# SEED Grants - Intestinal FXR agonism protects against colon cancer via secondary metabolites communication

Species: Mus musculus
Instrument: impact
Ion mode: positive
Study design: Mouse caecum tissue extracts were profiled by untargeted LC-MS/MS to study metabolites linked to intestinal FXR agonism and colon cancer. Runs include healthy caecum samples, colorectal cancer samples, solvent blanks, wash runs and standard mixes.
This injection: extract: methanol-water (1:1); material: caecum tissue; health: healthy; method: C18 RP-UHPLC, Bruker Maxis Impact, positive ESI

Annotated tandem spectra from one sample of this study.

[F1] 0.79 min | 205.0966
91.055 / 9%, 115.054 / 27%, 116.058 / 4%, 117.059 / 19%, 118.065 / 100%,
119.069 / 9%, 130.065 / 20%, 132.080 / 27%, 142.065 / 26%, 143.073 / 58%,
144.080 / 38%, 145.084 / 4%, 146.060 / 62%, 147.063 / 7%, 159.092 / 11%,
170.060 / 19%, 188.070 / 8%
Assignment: Neutral formula C11H12N2O2 ([M+H]+); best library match Tryptophan, SMILES NC(Cc1c[nH]c2ccccc12)C(=O)O. Belongs to Indoles and derivatives.
Peaks: 188.070 C11H10NO2+ (NH3 lost); 170.060 C11H8NO+ (H2O + NH3 lost); 159.092 C10H11N2+ tryptophan immonium; 146.060 C9H8NO+ (C2H5NO lost); 144.080 C10H10N+ (CH3NO2 lost); 142.065 C10H8N+ (CH5NO2 lost); 132.080 C9H10N+ from *Cc1c[nH]c2ccccc12; 130.065 C9H8N+ indolylmethyl (quinolinium); 118.065 C8H8N+ from *c1c[nH]c2ccccc12; 115.054 C9H7+ (C2H6N2O2 lost); 91.055 C7H7+ (C4H6N2O2 lost)

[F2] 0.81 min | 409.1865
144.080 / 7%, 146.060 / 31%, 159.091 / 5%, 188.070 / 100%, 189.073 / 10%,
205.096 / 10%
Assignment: Composition C22H25N4O4+; not identified further. Likely class: Indoles and derivatives. Confidence 0.99.
Structure candidates for C11H12N2O2 [2M+H]+, most likely first: Tryptophan, NC(Cc1c[nH]c2ccccc12)C(=O)O (30%); not listed (70%)
Peaks: 205.096 C11H13N2O2+; 188.070 C11H10NO2+; 159.091 C10H11N2+; 146.060 C9H8NO+; 144.080 C10H10N+

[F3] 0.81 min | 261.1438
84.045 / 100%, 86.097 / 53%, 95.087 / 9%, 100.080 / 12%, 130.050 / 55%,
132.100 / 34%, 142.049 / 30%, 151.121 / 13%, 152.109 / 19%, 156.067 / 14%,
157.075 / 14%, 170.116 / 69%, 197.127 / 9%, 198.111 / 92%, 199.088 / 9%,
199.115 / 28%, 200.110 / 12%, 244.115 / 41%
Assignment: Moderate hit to gamma-Glutamylleucine, CC(C)CC(N=C(O)CCC(N)C(=O)O)C(=O)O; C11H20N2O5 as [M+H]+. The formula is firmer than the structure.
Peaks: 244.115 C11H18NO5+ (NH3 lost); 198.111 C10H16NO3+ (CH5NO2 lost); 197.127 C10H17N2O2+ (CH2O2 + H2O lost); 170.116 C9H16NO2+ (C2H5NO3 lost); 142.049 C6H8NO3+ (C5H13NO2 lost); 132.100 C6H14NO2+ (C5H7NO3 lost); 130.050 C5H8NO3+ (C6H13NO2 lost); 86.097 C5H12N+ (C6H9NO5 lost); 84.045 C4H6NO+ (C7H15NO4 lost)

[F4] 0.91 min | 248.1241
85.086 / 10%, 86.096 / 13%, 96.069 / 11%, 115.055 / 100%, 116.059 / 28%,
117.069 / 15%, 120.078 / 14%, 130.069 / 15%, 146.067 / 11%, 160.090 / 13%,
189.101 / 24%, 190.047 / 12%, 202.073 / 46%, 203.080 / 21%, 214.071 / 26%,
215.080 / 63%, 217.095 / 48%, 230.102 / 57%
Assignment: Unassigned.

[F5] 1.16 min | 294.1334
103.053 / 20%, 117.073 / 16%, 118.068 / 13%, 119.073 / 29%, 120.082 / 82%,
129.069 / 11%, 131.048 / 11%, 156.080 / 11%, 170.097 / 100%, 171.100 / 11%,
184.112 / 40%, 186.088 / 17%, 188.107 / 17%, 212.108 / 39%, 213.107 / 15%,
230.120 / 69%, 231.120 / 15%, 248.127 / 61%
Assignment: C15H20NO5+; most likely C15H19NO5 as [M+H]+. No structure assigned. Confidence 0.96.
Structure candidates for C15H19NO5 [M+H]+, most likely first: CC(=O)C(CCC(=O)O)NC(Cc1ccccc1)C(=O)O (in silico) (17%); not listed (83%)
Peaks: 248.127 C14H18NO3+ (CH2O2 lost); 212.108 C14H14NO+ (CH6O4 lost); 188.107 C12H14NO+ (C3H6O4 lost); 184.112 C13H14N+ (C2H6O5 lost); 170.097 C12H12N+ (C3H8O5 lost); 156.080 C11H10N+ (C4H10O5 lost); 131.048 C9H7O+ (C6H13NO4 lost); 129.069 C10H9+ (C5H11NO5 lost); 120.082 C8H10N+ (C7H10O5 lost); 103.053 C8H7+ (C7H13NO5 lost)

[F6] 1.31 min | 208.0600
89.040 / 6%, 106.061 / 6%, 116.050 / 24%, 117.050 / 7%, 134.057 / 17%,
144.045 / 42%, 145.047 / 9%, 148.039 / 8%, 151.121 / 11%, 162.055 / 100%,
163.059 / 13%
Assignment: C10H10NO4+; most likely C10H9NO4 as [M+H]+. No structure assigned. Likely class: Indoles and derivatives. Confidence 0.97.
Structure candidates for C10H9NO4 [M+H]+, most likely first: 2-(7-hydroxy-2-oxo-1,3-dihydroindol-3-yl)acetic acid, O=C(O)CC1C(=O)Nc2c(O)cccc21 (14%); 2-(6-hydroxy-2-oxo-1,3-dihydroindol-3-yl)acetic acid, O=C(O)CC1C(=O)Nc2cc(O)ccc21 (5%); 2-(5-hydroxy-2-oxo-1,3-dihydroindol-3-yl)acetic acid, O=C(O)CC1C(=O)Nc2ccc(O)cc21 (in silico) (3%); not listed (78%)
Peaks: 162.055 C9H8NO2+ (CH2O2 lost); 148.039 C8H6NO2+ (C2H4O2 lost); 144.045 C9H6NO+ (CH2O2 + H2O lost); 116.050 C8H6N+ (C2H4O4 lost); 89.040 C7H5+ (C3H5NO4 lost)

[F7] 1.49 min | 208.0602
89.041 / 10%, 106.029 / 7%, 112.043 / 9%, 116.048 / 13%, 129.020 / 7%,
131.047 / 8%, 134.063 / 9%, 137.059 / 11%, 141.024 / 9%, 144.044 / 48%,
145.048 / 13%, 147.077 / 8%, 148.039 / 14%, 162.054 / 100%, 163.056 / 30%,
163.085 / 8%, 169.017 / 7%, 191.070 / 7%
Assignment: C10H10NO4+; most likely C10H9NO4 as [M+H]+. No structure assigned. Confidence 0.94.
Structure candidates for C10H9NO4 [M+H]+, most likely first: 2-(7-hydroxy-2-oxo-1,3-dihydroindol-3-yl)acetic acid, O=C(O)CC1C(=O)Nc2c(O)cccc21 (14%); 2-(6-hydroxy-2-oxo-1,3-dihydroindol-3-yl)acetic acid, O=C(O)CC1C(=O)Nc2cc(O)ccc21 (5%); 2-(5-hydroxy-2-oxo-1,3-dihydroindol-3-yl)acetic acid, O=C(O)CC1C(=O)Nc2ccc(O)cc21 (in silico) (3%); not listed (78%)
Peaks: 162.054 C9H8NO2+ (CH2O2 lost); 148.039 C8H6NO2+ (C2H4O2 lost); 144.044 C9H6NO+ (CH2O2 + H2O lost); 137.059 C8H9O2+ (C2HNO2 lost); 131.047 C9H7O+ (CH3NO3 lost); 116.048 C8H6N+ (C2H4O4 lost); 106.029 C6H4NO+ (C4H6O3 lost)

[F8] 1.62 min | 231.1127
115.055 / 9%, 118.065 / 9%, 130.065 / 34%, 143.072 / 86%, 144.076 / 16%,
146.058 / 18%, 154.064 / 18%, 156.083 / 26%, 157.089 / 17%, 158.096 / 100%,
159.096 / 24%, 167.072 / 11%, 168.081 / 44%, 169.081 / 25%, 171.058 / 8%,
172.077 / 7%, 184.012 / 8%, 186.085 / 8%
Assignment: Level 3: C13H14N2O2 | [M+H]+ | Tetrahydroharman-3-carboxylic acid or isomer | CC1NC(C(=O)O)Cc2c1[nH]c1ccccc21. (Harmala alkaloids).
Peaks: 168.081 C12H10N+ (CH5NO2 lost); 158.096 C11H12N+ (C2H3NO2 lost); 154.064 C11H8N+ (C2H7NO2 lost); 146.058 C9H8NO+ (C4H7NO lost); 130.065 C9H8N+ (C4H7NO2 lost); 118.065 C8H8N+ (C5H7NO2 lost); 115.055 C9H7+ (C4H8N2O2 lost)

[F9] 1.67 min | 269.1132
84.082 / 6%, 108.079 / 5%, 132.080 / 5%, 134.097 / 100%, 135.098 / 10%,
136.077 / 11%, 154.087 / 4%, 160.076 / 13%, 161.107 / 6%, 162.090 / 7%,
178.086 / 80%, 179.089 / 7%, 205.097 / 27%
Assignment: C12H17N2O5+; most likely C12H16N2O5 as [M+H]+. No structure assigned. Likely class: Carboxylic acids and derivatives. Confidence 0.91.
Structure candidates for C12H16N2O5 [M+H]+, most likely first: NC(CCCCn1c(C=O)ccc1C(=O)O)C(=O)O (in silico) (19%); not listed (81%)
Peaks: 205.097 C11H13N2O2+ (CH2O2 + H2O lost); 178.086 C10H12NO2+ (C2H5NO3 lost); 162.090 C10H12NO+ (C2H5NO4 lost); 161.107 C10H13N2+ (C2H4O5 lost); 160.076 C10H10NO+ (C2H7NO4 lost); 154.087 C8H12NO2+ (C4H5NO3 lost); 136.077 C8H10NO+ (C4H7NO4 lost); 134.097 C9H12N+ (C3H5NO5 lost); 132.080 C9H10N+ (C3H7NO5 lost); 108.079 C7H10N+ (C5H7NO5 lost); 84.082 C5H10N+ (C7H7NO5 lost)

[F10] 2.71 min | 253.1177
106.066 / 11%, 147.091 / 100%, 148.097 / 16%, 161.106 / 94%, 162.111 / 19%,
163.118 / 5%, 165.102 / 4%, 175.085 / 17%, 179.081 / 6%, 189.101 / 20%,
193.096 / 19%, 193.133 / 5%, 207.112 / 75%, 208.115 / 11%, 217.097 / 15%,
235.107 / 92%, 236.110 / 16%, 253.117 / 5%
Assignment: C12H17N2O4+; most likely C12H16N2O4 as [M+H]+. No structure assigned. Likely class: Diazines. Confidence 0.99.
Structure candidates for C12H16N2O4 [M+H]+, most likely first: 3-ethyl-2,5-pyrazinedipropanoic acid, CCc1nc(CCC(=O)O)cnc1CCC(=O)O (43%); Cc1nc(CCC(=O)O)c(C)nc1CCC(=O)O (11%); O=C(O)CCCc1cnc(CCCC(=O)O)cn1 (in silico) (3%); not listed (43%)
Peaks: 253.117 C12H17N2O4+ precursor; 235.107 C12H15N2O3+ (H2O lost); 217.097 C12H13N2O2+ (2 H2O lost); 207.112 C11H15N2O2+ (CH2O2 lost); 193.096 C10H13N2O2+ (C2H4O2 lost); 189.101 C11H13N2O+ (CH2O2 + H2O lost); 179.081 C9H11N2O2+ (C3H6O2 lost); 175.085 C10H11N2O+ (C2H6O3 lost); 165.102 C9H13N2O+ (C3H4O3 lost); 161.106 C10H13N2+ (C2H4O4 lost); 147.091 C9H11N2+ (C3H6O4 lost); 106.066 C7H8N+ (C5H9NO4 lost)

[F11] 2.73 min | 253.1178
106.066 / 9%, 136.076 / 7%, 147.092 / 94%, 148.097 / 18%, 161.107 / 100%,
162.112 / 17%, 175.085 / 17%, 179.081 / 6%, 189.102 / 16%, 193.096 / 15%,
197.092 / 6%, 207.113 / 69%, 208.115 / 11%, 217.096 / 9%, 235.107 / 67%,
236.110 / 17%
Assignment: C12H17N2O4+; most likely C12H16N2O4 as [M+H]+. No structure assigned. Likely class: Diazines. Confidence 0.99.
Structure candidates for C12H16N2O4 [M+H]+, most likely first: 3-ethyl-2,5-pyrazinedipropanoic acid, CCc1nc(CCC(=O)O)cnc1CCC(=O)O (43%); Cc1nc(CCC(=O)O)c(C)nc1CCC(=O)O (11%); O=C(O)CCCc1cnc(CCCC(=O)O)cn1 (in silico) (3%); not listed (43%)
Peaks: 235.107 C12H15N2O3+ (H2O lost); 217.096 C12H13N2O2+ (2 H2O lost); 207.113 C11H15N2O2+ (CH2O2 lost); 197.092 C9H13N2O3+ (C3H4O lost); 193.096 C10H13N2O2+ (C2H4O2 lost); 189.102 C11H13N2O+ (CH2O2 + H2O lost); 179.081 C9H11N2O2+ (C3H6O2 lost); 175.085 C10H11N2O+ (C2H6O3 lost); 161.107 C10H13N2+ (C2H4O4 lost); 147.092 C9H11N2+ (C3H6O4 lost); 136.076 C8H10NO+ (C4H7NO3 lost); 106.066 C7H8N+ (C5H9NO4 lost)

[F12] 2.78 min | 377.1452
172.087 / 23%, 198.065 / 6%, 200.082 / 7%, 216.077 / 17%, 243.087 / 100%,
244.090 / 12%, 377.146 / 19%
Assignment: Neutral formula C17H20N4O6 ([M+H]+); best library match Riboflavin, SMILES Cc1cc2nc3c(O)nc(=O)nc-3n(CC(O)C(O)C(O)CO)c2cc1C. A positional isomer or stereoisomer could give the same spectrum.
Peaks: 377.146 C17H21N4O6+ precursor; 216.077 C11H10N3O2+ (C6H11NO4 lost); 200.082 C11H10N3O+ (C6H11NO5 lost); 198.065 C11H8N3O+ (C6H13NO5 lost); 172.087 C10H10N3+

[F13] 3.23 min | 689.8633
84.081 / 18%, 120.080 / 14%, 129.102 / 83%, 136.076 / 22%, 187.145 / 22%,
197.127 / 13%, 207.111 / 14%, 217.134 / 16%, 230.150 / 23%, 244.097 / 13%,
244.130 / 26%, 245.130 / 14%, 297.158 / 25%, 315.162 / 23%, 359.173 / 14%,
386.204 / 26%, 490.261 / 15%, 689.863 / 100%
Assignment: No annotation.

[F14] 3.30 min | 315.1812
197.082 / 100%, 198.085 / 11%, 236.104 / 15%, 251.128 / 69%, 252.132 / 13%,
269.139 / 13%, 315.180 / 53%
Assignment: [M+H]+ of Resiquimod (C17H22N4O2); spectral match. CCOCc1nc2c(N)nc3ccccc3c2n1CC(C)(C)O.
Peaks: 315.180 C17H23N4O2+ precursor; 269.139 C15H17N4O+ (C2H6O lost); 251.128 C15H15N4+ (C2H8O2 lost); 236.104 C16H14NO+ (CH9N3O lost); 197.082 C11H9N4+ (C6H14O2 lost)

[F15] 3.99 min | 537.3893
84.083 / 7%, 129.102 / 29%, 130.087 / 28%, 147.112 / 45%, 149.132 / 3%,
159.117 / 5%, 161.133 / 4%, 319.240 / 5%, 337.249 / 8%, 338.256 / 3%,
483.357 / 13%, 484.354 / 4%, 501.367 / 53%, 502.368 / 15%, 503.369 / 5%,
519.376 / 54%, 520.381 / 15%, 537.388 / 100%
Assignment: C30H53N2O6+; most likely C30H52N2O6 as [M+H]+. No structure assigned. Likely class: Steroids and steroid derivatives. Confidence 0.98.
Peaks: 537.388 C30H53N2O6+ precursor; 519.376 C30H51N2O5+ (H2O lost); 501.367 C30H49N2O4+ (2 H2O lost); 483.357 C30H47N2O3+ (3 H2O lost); 337.249 C19H33N2O3+; 319.240 C19H31N2O2+; 161.133 C12H17+; 159.117 C12H15+; 149.132 C11H17+; 147.112 C6H15N2O2+; 130.087 C6H12NO2+; 129.102 C6H13N2O+

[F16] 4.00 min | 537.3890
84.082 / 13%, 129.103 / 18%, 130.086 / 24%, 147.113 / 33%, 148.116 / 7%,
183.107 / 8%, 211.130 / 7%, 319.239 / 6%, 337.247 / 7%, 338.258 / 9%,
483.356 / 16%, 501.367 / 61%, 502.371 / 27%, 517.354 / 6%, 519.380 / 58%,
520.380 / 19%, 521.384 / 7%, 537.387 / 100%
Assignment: C30H53N2O6+; most likely C30H52N2O6 as [M+H]+. No structure assigned. Likely class: Steroids and steroid derivatives. Confidence 0.95.
Peaks: 537.387 C30H53N2O6+ precursor; 519.380 C30H51N2O5+ (H2O lost); 501.367 C30H49N2O4+ (2 H2O lost); 483.356 C30H47N2O3+ (3 H2O lost); 337.247 C19H33N2O3+; 319.239 C19H31N2O2+; 147.113 C6H15N2O2+; 130.086 C6H12NO2+; 129.103 C6H13N2O+; 84.082 C5H10N+

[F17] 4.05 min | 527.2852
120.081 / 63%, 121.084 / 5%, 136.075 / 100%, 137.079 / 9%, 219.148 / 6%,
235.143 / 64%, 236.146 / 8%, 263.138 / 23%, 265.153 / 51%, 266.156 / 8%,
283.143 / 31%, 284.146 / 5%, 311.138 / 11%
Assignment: C28H39N4O6+; most likely C28H38N4O6 as [M+H]+. No structure assigned. Likely class: Polypeptides. Confidence 1.00.
Structure candidates for C28H38N4O6 [M+H]+, most likely first: CC(C)C(N)C(=O)NC(Cc1ccc(O)cc1)C(=O)NC(Cc1ccccc1)C(=O)NC(C(=O)O)C(C)C (in silico) (19%); not listed (81%)
Peaks: 311.138 C18H19N2O3+; 283.143 C17H19N2O2+; 265.153 C14H21N2O3+; 263.138 C14H19N2O3+; 235.143 C13H19N2O2+; 219.148 C13H19N2O+; 136.075 C8H10NO+; 120.081 C8H10N+

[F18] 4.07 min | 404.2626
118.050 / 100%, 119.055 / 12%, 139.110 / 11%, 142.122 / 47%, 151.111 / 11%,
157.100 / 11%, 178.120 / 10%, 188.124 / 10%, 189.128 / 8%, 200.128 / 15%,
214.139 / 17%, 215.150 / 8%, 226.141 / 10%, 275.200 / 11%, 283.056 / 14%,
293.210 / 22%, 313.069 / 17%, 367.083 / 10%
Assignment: No confident match or formula.

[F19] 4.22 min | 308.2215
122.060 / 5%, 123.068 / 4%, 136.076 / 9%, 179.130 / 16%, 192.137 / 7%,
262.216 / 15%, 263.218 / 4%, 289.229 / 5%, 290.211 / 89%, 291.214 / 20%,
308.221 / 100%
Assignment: C18H30NO3+; most likely C18H29NO3 as [M+H]+. No structure assigned. Likely class: Pyridines and derivatives. Confidence 1.00.
Peaks: 308.221 C18H30NO3+ precursor; 290.211 C18H28NO2+ (H2O lost); 262.216 C17H28NO+ (CH2O2 lost); 192.137 C12H18NO+ (C6H12O2 lost); 136.076 C8H10NO+ (C10H20O2 lost); 122.060 C7H8NO+ (C11H22O2 lost)

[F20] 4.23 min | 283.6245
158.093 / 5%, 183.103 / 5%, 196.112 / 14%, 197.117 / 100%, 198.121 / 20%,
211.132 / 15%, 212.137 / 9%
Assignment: Unassigned.

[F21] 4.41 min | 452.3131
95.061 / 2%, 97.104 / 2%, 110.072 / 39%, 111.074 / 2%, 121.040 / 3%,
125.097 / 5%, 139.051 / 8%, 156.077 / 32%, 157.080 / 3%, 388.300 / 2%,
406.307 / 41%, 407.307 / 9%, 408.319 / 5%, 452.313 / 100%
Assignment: C24H42N3O5+; most likely C24H41N3O5 as [M+H]+. No structure assigned. Likely class: Carboxylic acids and derivatives. Confidence 0.92.
Structure candidates for C24H41N3O5 [M+H]+, most likely first: O=C(O)CCCCCCCCCCCCCCCCC(=O)NC(Cc1cnc[nH]1)C(=O)O (in silico) (12%); O=C(CCCCCCCC1OC1CCCCCCCCO)NC(Cc1cnc[nH]1)C(=O)O (in silico) (4%); not listed (84%)
Peaks: 452.313 C24H42N3O5+ precursor; 408.319 C23H42N3O3+ (CO2 lost); 406.307 C23H40N3O3+ (CH2O2 lost); 156.077 C6H10N3O2+; 139.051 C6H7N2O2+; 125.097 C8H13O+; 121.040 C6H5N2O+; 110.072 C5H8N3+; 95.061 C5H7N2+

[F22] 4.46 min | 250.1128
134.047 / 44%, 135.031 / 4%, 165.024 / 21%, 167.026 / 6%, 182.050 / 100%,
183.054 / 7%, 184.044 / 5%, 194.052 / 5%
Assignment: C11H16N5S+; most likely C11H15N5S as [M+H]+. No structure assigned. Confidence 0.98.
Structure candidates for C11H15N5S [M+H]+, most likely first: N-(3-methylbut-2-enyl)-2-methylsulfanyl-7H-purin-6-amine, CSc1nc(NCC=C(C)C)c2[nH]cnc2n1 (34%); not listed (66%)
Peaks: 182.050 C6H8N5S+ (C5H8 lost); 165.024 C6H5N4S+ (C5H11N lost); 134.047 C5H4N5+ (C6H12S lost)

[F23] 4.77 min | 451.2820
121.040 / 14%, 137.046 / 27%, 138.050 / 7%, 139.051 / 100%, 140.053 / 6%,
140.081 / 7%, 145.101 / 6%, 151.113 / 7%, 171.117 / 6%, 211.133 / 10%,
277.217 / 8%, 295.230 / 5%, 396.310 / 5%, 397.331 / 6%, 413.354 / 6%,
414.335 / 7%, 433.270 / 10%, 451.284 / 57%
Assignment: Unknown.

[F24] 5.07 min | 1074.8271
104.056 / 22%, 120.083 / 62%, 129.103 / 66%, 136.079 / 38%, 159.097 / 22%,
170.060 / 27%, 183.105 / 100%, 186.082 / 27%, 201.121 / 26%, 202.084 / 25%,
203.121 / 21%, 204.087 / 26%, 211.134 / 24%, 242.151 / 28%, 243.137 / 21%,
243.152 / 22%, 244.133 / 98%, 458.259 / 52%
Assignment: No confident match or formula.

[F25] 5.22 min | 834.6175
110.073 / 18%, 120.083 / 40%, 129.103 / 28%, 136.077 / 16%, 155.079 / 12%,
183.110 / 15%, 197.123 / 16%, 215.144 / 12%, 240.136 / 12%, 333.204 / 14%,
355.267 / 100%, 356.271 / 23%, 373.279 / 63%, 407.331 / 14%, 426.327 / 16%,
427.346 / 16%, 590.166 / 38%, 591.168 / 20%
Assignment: Unassigned.

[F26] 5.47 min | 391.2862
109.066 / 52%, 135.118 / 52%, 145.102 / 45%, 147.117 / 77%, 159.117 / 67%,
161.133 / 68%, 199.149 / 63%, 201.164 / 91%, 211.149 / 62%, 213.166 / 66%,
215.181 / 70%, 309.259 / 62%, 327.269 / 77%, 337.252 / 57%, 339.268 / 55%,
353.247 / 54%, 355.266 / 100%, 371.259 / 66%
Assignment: C24H38O4, [M+H]+: 12-Ketolithocholic acid or an isomer (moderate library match). CC(CCC(=O)O)C1CCC2C3CCC4CC(O)CCC4(C)C3CC(=O)C12C. (Lipids and lipid-like molecules > Steroids and steroid derivatives).
Peaks: 355.266 C24H35O2+ (2 H2O lost); 337.252 C24H33O+ (3 H2O lost); 327.269 C23H35O+ (CH2O2 + H2O lost); 309.259 C23H33+ (CH6O4 lost); 215.181 C16H23+ (C8H16O4 lost); 211.149 C16H19+ (C8H20O4 lost); 201.164 C15H21+ (C9H18O4 lost); 199.149 C15H19+ (C9H20O4 lost); 161.133 C12H17+; 159.117 C12H15+; 147.117 C11H15+; 145.102 C11H13+; 135.118 C10H15+

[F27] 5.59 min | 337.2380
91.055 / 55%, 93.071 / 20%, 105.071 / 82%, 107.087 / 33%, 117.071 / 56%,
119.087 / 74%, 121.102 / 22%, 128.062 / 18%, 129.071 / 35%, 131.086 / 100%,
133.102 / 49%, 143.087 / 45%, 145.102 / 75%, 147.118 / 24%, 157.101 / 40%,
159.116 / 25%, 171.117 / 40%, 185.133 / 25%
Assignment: Composition C20H33O4+; not identified further. Confidence 1.00.
Peaks: 185.133 C14H17+ (C6H16O4 lost); 171.117 C13H15+ (C7H18O4 lost); 159.116 C12H15+ (C8H18O4 lost); 157.101 C12H13+ (C8H20O4 lost); 147.118 C11H15+ (C9H18O4 lost); 145.102 C11H13+ (C9H20O4 lost); 143.087 C11H11+ (C9H22O4 lost); 133.102 C10H13+; 131.086 C10H11+; 129.071 C10H9+; 121.102 C9H13+; 117.071 C9H9+; 105.071 C8H9+; 93.071 C7H9+; 91.055 C7H7+

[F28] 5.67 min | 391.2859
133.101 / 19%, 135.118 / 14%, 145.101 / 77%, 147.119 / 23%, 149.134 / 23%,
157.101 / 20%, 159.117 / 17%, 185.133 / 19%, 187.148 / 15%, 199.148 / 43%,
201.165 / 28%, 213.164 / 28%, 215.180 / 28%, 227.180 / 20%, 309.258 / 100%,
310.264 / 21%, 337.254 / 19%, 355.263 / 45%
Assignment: Level 2: 12-Ketolithocholic acid | C24H38O4 | [M+H]+ | CC(CCC(=O)O)C1CCC2C3CCC4CC(O)CCC4(C)C3CC(=O)C12C.
Peaks: 355.263 C24H35O2+ (2 H2O lost); 337.254 C24H33O+ (3 H2O lost); 309.258 C23H33+ (CH6O4 lost); 227.180 C17H23+ (C7H16O4 lost); 215.180 C16H23+ (C8H16O4 lost); 213.164 C16H21+ (C8H18O4 lost); 201.165 C15H21+ (C9H18O4 lost); 199.148 C15H19+ (C9H20O4 lost); 187.148 C14H19+; 185.133 C14H17+; 159.117 C12H15+; 157.101 C12H13+; 149.134 C11H17+; 145.101 C11H13+; 135.118 C10H15+; 133.101 C10H13+

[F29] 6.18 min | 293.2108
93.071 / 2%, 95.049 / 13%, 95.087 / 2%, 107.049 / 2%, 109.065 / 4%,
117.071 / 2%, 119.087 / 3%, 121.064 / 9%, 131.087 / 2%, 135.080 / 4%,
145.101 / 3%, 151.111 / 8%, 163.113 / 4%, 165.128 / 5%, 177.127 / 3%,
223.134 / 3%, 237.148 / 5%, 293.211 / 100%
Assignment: Composition C18H29O3+; not identified further. Confidence 1.00.
Peaks: 293.211 C18H29O3+ precursor; 237.148 C14H21O3+ (C4H8 lost); 223.134 C13H19O3+ (C5H10 lost); 177.127 C12H17O+ (C6H12O2 lost); 165.128 C11H17O+ (C7H12O2 lost); 163.113 C11H15O+ (C7H14O2 lost); 151.111 C10H15O+ (C8H14O2 lost); 145.101 C11H13+ (C7H16O3 lost); 135.080 C9H11O+ (C9H18O2 lost); 131.087 C10H11+ (C8H18O3 lost); 121.064 C8H9O+ (C10H20O2 lost); 117.071 C9H9+ (C9H20O3 lost); 109.065 C7H9O+ (C11H20O2 lost); 107.049 C7H7O+ (C11H22O2 lost); 95.087 C7H11+ (C11H18O3 lost); 95.049 C6H7O+ (C12H22O2 lost); 93.071 C7H9+
